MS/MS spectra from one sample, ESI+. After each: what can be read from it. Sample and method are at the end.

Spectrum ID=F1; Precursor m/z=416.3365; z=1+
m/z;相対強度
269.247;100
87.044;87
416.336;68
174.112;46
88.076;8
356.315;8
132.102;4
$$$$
The ion is C23H46NO5+. tR 6.3 min.

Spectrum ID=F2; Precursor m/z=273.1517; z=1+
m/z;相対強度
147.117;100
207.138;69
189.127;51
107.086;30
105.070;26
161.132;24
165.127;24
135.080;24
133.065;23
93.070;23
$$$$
Tentative composition C14H25O3S+. tR 6.3 min.

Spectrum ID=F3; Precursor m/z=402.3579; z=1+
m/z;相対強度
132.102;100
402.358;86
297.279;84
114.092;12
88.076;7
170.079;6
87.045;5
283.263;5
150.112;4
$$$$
Tentative composition C23H48NO4+. tR 6.4 min.

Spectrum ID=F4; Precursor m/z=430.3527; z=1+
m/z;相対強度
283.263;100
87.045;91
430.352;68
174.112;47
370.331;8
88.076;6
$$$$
The ion is C24H48NO5+. tR 6.4 min.

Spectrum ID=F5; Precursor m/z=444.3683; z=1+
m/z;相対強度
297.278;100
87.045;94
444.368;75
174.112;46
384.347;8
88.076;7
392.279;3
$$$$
The ion is C25H50NO5+. tR 6.4 min.

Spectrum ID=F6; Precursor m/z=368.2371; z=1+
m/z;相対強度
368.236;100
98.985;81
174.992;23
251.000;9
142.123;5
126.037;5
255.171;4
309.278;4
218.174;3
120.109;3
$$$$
Unknown. tR 6.5 min.

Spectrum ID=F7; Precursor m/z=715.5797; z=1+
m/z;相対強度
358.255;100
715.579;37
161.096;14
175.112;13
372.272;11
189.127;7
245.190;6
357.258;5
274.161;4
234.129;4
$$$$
Not annotated. tR 6.7 min.

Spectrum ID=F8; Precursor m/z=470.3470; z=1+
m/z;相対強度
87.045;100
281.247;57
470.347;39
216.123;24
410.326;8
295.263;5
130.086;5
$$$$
The ion is C26H48NO6+. Class: Fatty Acyls. tR 6.7 min.

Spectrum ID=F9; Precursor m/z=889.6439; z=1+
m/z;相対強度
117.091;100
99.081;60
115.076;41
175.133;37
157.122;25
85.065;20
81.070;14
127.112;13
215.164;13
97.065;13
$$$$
The ion is C45H93O16+. tR 6.8 min.

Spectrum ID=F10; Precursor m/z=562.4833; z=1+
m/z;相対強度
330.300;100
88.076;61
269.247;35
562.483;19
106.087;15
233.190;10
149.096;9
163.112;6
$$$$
The ion is best explained as C35H64NO4+. tR 6.8 min.

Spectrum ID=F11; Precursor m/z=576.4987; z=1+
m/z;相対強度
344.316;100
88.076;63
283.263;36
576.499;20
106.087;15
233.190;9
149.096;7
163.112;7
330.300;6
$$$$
The ion is best explained as C36H66NO4+. tR 6.8 min.

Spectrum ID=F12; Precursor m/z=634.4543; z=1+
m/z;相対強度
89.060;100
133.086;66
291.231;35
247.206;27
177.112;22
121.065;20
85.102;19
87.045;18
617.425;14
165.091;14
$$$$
The ion is C33H64NO10+. tR 6.8 min.

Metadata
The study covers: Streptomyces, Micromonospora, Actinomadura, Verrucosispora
Acquired on: Q Exactive
Method: Q Exactive, C18, positive mode
Time: 7 days
Strain: PTE-006
Material: bacterial culture crude extract
Extract: ethyl acetate
Medium: medium A1
Data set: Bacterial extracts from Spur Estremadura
